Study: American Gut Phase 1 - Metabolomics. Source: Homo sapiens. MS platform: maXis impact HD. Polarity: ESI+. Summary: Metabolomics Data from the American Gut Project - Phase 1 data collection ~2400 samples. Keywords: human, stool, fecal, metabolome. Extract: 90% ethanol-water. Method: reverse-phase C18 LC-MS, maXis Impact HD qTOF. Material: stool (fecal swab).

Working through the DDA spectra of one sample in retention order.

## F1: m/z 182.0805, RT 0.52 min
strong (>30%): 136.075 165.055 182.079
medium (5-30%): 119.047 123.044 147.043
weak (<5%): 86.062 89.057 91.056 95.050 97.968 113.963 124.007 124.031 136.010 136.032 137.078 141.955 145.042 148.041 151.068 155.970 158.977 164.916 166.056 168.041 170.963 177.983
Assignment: Putatively Tyrosine (C9H11NO3, [M+H]+): NC(Cc1ccc(O)cc1)C(=O)O.
Peaks:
- 95.050: C6H7O+ loss of C3H5NO2
- 123.044: C7H7O2+ loss of C2H5NO
- 136.075: C8H10NO+ loss of CH2O2
- 147.043: C9H7O2+ loss of H2O + NH3
- 165.055: C9H9O3+ loss of NH3
- 182.079: C9H12NO3+ precursor

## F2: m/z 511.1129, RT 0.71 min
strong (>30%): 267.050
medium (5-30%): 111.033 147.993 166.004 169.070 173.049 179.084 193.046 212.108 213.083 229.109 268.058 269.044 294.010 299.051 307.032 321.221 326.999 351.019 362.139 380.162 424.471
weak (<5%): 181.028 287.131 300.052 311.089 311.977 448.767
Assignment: Not annotated.

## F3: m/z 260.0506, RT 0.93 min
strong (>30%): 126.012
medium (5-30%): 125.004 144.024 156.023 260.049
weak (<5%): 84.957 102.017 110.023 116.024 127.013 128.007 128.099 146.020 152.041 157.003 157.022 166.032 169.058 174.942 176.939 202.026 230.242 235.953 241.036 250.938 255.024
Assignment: Not annotated.

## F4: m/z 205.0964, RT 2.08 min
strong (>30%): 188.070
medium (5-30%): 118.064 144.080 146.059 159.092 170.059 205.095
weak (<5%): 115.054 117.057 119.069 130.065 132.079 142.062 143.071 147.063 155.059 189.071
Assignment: [M+H]+ of Tryptophan (C11H12N2O2); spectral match. NC(Cc1c[nH]c2ccccc12)C(=O)O The spectrum does not separate it from O=C(O)CNCc1c[nH]c2ccccc12.
Peaks:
- 115.054: C9H7+ loss of C2H6N2O2
- 118.064: C8H8N+ loss of C3H5NO2
- 130.065: C9H8N+ loss of C2H5NO2
- 132.079: C9H10N+ loss of C2H3NO2
- 144.080: C10H10N+ loss of CH3NO2
- 146.059: C9H8NO+ loss of C2H5NO
- 170.059: C11H8NO+ loss of H2O + NH3
- 188.070: C11H10NO2+ loss of NH3
- 205.095: C11H13N2O2+ precursor

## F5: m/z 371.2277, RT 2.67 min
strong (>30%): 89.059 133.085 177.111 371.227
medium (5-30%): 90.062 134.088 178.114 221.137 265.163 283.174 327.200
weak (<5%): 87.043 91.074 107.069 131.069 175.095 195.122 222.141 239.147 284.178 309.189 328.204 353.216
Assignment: The ion is C16H35O9+. Class: Organooxygen compounds. Confidence 0.99.
Peaks:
- 87.043: C4H7O2+
- 89.059: C4H9O2+
- 133.085: C6H13O3+
- 177.111: C8H17O4+
- 221.137: C10H21O5+
- 239.147: C10H23O6+
- 265.163: C12H25O6+
- 283.174: C12H27O7+ loss of C4H8O2
- 327.200: C14H31O8+ loss of C2H4O
- 371.227: C16H35O9+ precursor

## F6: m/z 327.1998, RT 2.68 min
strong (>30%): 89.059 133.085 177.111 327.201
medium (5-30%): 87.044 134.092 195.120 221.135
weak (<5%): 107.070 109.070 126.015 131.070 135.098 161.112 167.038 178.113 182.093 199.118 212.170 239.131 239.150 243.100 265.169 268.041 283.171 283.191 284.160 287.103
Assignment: [M+H]+ of C14H30O8: heptaethylene glycol, OCCOCCOCCOCCOCCOCCOCCO. Confidence 0.95.
Chance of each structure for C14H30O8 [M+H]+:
- heptaethylene glycol, OCCOCCOCCOCCOCCOCCOCCO: 95%
- none of these: 5%
Peaks:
- 87.044: C4H7O2+
- 89.059: C4H9O2+
- 133.085: C6H13O3+
- 177.111: C8H17O4+
- 327.201: C14H31O8+ precursor

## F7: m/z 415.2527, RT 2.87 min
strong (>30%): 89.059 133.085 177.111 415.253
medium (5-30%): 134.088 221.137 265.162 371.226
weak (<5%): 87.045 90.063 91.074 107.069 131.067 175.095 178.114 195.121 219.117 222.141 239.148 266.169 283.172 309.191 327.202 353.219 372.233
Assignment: [M+H]+, C18H38O10, OCCOCCOCCOCCOCCOCCOCCOCCOCCO, Nonaethylene glycol [level 2].
Peaks:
- 89.059: C4H9O2+
- 91.074: C4H11O2+
- 107.069: C4H11O3+
- 133.085: C6H13O3+
- 175.095: C8H15O4+
- 177.111: C8H17O4+
- 195.121: C8H19O5+
- 221.137: C10H21O5+
- 239.148: C10H23O6+
- 265.162: C12H25O6+
- 283.172: C12H27O7+
- 309.191: C14H29O7+
- 327.202: C14H31O8+ loss of C4H8O2
- 371.226: C16H35O9+ loss of C2H4O
- 415.253: C18H39O10+ precursor

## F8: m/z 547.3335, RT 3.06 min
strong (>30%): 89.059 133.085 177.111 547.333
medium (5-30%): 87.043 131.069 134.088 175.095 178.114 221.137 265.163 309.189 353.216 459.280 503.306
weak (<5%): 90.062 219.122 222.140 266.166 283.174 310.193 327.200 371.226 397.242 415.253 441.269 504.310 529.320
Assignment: The ion is C24H51O13+. Confidence 0.99.
Peaks:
- 87.043: C4H7O2+
- 89.059: C4H9O2+
- 131.069: C6H11O3+
- 133.085: C6H13O3+
- 175.095: C8H15O4+
- 177.111: C8H17O4+
- 221.137: C10H21O5+
- 265.163: C12H25O6+
- 309.189: C14H29O7+
- 327.200: C14H31O8+
- 353.216: C16H33O8+
- 397.242: C18H37O9+
- 415.253: C18H39O10+
- 459.280: C20H43O11+ loss of C4H8O2
- 503.306: C22H47O12+ loss of C2H4O
- 547.333: C24H51O13+ precursor

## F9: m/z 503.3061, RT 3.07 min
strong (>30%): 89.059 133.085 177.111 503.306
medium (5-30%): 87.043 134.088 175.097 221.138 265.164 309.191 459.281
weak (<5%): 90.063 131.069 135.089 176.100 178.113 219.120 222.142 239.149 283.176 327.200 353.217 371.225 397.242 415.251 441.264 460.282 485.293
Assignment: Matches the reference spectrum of undecaethylene glycol. Formula C22H46O12, ion [M+H]+, structure OCCOCCOCCOCCOCCOCCOCCOCCOCCOCCOCCO.
Peaks:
- 87.043: C4H7O2+
- 89.059: C4H9O2+
- 133.085: C6H13O3+
- 175.097: C8H15O4+
- 177.111: C8H17O4+
- 221.138: C10H21O5+
- 239.149: C10H23O6+
- 265.164: C12H25O6+
- 327.200: C14H31O8+
- 503.306: C22H47O12+ precursor

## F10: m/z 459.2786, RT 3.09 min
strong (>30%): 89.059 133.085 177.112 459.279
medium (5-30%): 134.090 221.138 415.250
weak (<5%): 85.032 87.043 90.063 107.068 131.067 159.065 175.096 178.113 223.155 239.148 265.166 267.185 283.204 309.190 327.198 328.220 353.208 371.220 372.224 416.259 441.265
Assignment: Neutral formula C20H42O11 ([M+H]+); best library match decaethylene glycol, SMILES C(COCCO)OCCOCCOCCOCCOCCOCCOCCOCCO. No standard was run, so an isomer is possible.
Peaks:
- 87.043: C4H7O2+
- 89.059: C4H9O2+
- 133.085: C6H13O3+
- 175.096: C8H15O4+
- 177.112: C8H17O4+
- 221.138: C10H21O5+
- 239.148: C10H23O6+
- 309.190: C14H29O7+
- 415.250: C18H39O10+ loss of C2H4O
- 459.279: C20H43O11+ precursor

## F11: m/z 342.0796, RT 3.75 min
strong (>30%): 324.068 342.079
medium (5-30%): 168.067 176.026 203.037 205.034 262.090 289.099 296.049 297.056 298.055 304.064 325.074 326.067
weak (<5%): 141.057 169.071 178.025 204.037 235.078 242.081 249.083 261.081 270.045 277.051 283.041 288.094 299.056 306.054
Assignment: [M+H]+, C18H13ClFN3O, OCc1ncc2n1-c1ccc(Cl)cc1C(c1ccccc1F)=NC2, alpha-Hydroxymidazolam [level 2].
Peaks:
- 168.067: C11H8N2+•
- 176.026: C7H8ClFNO+
- 261.081: C17H10FN2+ loss of CH4ClNO
- 262.090: C17H11FN2+•
- 277.051: C17H10ClN2+ loss of CH4FNO
- 283.041: C16H9ClFN2+ loss of C2H5NO
- 289.099: C18H12FN3+•
- 296.049: C17H10ClFN2+•
- 297.056: C17H11ClFN2+ loss of CH3NO
- 324.068: C18H12ClFN3+ loss of H2O
- 342.079: C18H14ClFN3O+ precursor

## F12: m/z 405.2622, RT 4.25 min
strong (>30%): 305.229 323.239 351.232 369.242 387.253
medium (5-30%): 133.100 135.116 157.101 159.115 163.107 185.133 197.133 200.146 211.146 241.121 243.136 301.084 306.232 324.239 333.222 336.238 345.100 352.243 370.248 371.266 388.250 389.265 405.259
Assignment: The ion is C24H37O5+. Class: Steroids and steroid derivatives. Confidence 1.00.
Peaks:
- 133.100: C10H13+
- 135.116: C10H15+
- 157.101: C12H13+
- 159.115: C12H15+
- 211.146: C16H19+
- 243.136: C16H19O2+
- 351.232: C24H31O2+ loss of 3 H2O
- 369.242: C24H33O3+ loss of 2 H2O
- 387.253: C24H35O4+ loss of H2O
- 405.259: C24H37O5+ precursor

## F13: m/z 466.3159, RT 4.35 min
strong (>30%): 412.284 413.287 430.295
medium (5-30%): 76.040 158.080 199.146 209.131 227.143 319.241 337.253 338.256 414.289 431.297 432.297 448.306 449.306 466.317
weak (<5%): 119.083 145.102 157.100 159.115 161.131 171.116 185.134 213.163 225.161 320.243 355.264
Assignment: [M+H]+, C26H43NO6, CC(CCC(=O)NCC(=O)O)C1CCC2C3C(O)CC4CC(O)CCC4(C)C3CC(O)C12C, glycocholic acid [level 2].
Peaks:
- 157.100: C12H13+
- 158.080: C7H12NO3+
- 159.115: C12H15+
- 171.116: C13H15+
- 199.146: C15H19+
- 209.131: C16H17+
- 213.163: C16H21+
- 227.143: C16H19O+
- 319.241: C24H31+
- 337.253: C24H33O+
- 412.284: C26H38NO3+ loss of 3 H2O
- 430.295: C26H40NO4+ loss of 2 H2O
- 448.306: C26H42NO5+ loss of H2O
- 466.317: C26H44NO6+ precursor

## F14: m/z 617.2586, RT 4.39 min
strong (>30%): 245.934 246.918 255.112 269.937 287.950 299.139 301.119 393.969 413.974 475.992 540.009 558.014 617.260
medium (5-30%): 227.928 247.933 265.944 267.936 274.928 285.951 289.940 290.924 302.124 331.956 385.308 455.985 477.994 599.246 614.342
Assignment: No confident match or formula.

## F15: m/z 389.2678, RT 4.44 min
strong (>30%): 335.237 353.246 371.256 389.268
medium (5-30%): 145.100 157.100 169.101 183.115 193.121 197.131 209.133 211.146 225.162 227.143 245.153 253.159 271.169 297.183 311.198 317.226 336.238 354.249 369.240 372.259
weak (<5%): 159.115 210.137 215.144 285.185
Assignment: The ion is C24H37O4+. Confidence 1.00.
Peaks:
- 145.100: C11H13+
- 157.100: C12H13+
- 169.101: C13H13+
- 183.115: C14H15+
- 193.121: C12H17O2+
- 197.131: C15H17+
- 209.133: C16H17+
- 225.162: C17H21+
- 227.143: C16H19O+
- 245.153: C16H21O2+
- 271.169: C18H23O2+
- 311.198: C21H27O2+ loss of C3H10O2
- 317.226: C24H29+ loss of H8O4
- 335.237: C24H31O+ loss of 3 H2O
- 353.246: C24H33O2+ loss of 2 H2O
- 371.256: C24H35O3+ loss of H2O
- 389.268: C24H37O4+ precursor

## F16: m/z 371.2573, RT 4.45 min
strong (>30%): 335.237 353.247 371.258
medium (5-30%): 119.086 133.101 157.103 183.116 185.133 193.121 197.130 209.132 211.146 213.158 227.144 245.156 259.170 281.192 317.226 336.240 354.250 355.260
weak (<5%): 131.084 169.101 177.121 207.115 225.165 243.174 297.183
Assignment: The ion is C24H35O3+. Possibly formed in the source. Confidence 1.00.
Peaks:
- 133.101: C10H13+
- 169.101: C13H13+
- 183.116: C14H15+
- 193.121: C12H17O2+
- 209.132: C16H17+
- 211.146: C16H19+
- 243.174: C17H23O+
- 297.183: C20H25O2+ loss of C4H10O
- 317.226: C24H29+ loss of 3 H2O
- 335.237: C24H31O+ loss of 2 H2O
- 353.247: C24H33O2+ loss of H2O
- 371.258: C24H35O3+ precursor

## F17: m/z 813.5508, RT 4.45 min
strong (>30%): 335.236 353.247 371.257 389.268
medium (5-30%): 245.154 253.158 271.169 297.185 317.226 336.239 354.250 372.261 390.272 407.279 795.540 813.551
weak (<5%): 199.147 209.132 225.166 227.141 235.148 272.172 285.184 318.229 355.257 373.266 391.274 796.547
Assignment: The ion is C48H77O10+. Class: Steroids and steroid derivatives. Confidence 1.00.
Peaks:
- 227.141: C16H19O+
- 235.148: C18H19+
- 253.158: C18H21O+
- 271.169: C18H23O2+
- 297.185: C20H25O2+
- 317.226: C24H29+
- 335.236: C24H31O+
- 353.247: C24H33O2+
- 371.257: C24H35O3+
- 389.268: C24H37O4+
- 407.279: C24H39O5+
- 795.540: C48H75O9+ loss of H2O
- 813.551: C48H77O10+ precursor

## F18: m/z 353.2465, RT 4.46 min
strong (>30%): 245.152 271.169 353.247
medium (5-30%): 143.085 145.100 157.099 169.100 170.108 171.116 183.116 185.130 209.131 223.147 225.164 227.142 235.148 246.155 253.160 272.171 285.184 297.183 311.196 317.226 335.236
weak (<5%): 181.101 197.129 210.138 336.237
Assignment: The ion is C24H33O2+. Possibly formed in the source. Confidence 1.00.
Peaks:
- 143.085: C11H11+
- 145.100: C11H13+
- 169.100: C13H13+
- 170.108: C13H14+•
- 171.116: C13H15+
- 181.101: C14H13+
- 183.116: C14H15+
- 209.131: C16H17+
- 223.147: C17H19+
- 225.164: C17H21+
- 227.142: C16H19O+
- 235.148: C18H19+
- 245.152: C16H21O2+
- 271.169: C18H23O2+ loss of C6H10
- 285.184: C19H25O2+ loss of C5H8
- 297.183: C20H25O2+ loss of C4H8
- 317.226: C24H29+ loss of 2 H2O
- 335.236: C24H31O+ loss of H2O
- 353.247: C24H33O2+ precursor

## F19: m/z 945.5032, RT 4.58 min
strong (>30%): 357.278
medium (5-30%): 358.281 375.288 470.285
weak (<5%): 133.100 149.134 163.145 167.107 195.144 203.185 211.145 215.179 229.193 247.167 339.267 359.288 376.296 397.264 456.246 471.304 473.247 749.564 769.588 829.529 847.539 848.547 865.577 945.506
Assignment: The ion is C48H81O14S2+. Confidence 0.99.
Chance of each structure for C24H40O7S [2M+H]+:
- Ursodeoxycholic acid 3-sulfate, CC(CCC(=O)O)C1CCC2C3C(O)CC4CC(OS(=O)(=O)O)CCC4(C)C3CCC12C: 13%
- CC(CCC(=O)O)C1CCC2C3CCC4CC(OS(=O)(=O)O)CCC4(C)C3CC(O)C12C: 12%
- deoxycholic acid 12-sulfate, CC(CCC(=O)O)C1CCC2C3CCC4CC(O)CCC4(C)C3CC(OS(=O)(=O)O)C12C: 6%
- Chenodeoxycholic acid sulfate, CC(CCC(=O)O)C1CCC2C3C(OS(=O)(=O)O)CC4CC(O)CCC4(C)C3CCC12C: 4%
- none of these: 65%
Peaks:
- 339.267: C24H35O+
- 357.278: C24H37O2+
- 375.288: C24H39O3+
- 945.506: C48H81O14S2+ precursor

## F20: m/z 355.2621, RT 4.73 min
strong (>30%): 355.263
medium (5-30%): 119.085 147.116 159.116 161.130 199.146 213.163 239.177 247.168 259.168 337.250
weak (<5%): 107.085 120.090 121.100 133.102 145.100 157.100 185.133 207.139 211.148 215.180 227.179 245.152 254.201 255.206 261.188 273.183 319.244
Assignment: The ion is C24H35O2+. Confidence 0.99.
Peaks:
- 107.085: C8H11+
- 119.085: C9H11+
- 121.100: C9H13+
- 145.100: C11H13+
- 147.116: C11H15+
- 157.100: C12H13+
- 159.116: C12H15+
- 199.146: C15H19+
- 211.148: C16H19+
- 213.163: C16H21+
- 227.179: C17H23+
- 239.177: C18H23+
- 245.152: C16H21O2+
- 247.168: C16H23O2+
- 254.201: C19H26+•
- 259.168: C17H23O2+ loss of C7H12
- 273.183: C18H25O2+ loss of C6H10
- 337.250: C24H33O+ loss of H2O
- 355.263: C24H35O2+ precursor

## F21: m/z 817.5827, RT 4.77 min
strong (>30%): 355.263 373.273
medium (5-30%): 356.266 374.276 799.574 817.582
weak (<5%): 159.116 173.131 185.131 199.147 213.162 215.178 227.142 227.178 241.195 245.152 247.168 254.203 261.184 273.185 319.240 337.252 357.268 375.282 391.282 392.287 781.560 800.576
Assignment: The ion is C48H81O10+. Class: Steroids and steroid derivatives. Confidence 1.00.
Peaks:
- 245.152: C16H21O2+
- 337.252: C24H33O+
- 355.263: C24H35O2+
- 373.273: C24H37O3+
- 391.282: C24H39O4+
- 817.582: C48H81O10+ precursor

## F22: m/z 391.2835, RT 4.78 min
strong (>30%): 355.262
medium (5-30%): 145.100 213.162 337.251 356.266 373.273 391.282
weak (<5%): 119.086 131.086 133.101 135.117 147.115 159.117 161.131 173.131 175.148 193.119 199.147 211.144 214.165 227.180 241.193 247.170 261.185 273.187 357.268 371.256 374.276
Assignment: The ion is C24H39O4+. Confidence 1.00.
Peaks:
- 145.100: C11H13+
- 161.131: C12H17+
- 199.147: C15H19+
- 213.162: C16H21+
- 337.251: C24H33O+ loss of 3 H2O
- 355.262: C24H35O2+ loss of 2 H2O
- 373.273: C24H37O3+ loss of H2O
- 391.282: C24H39O4+ precursor
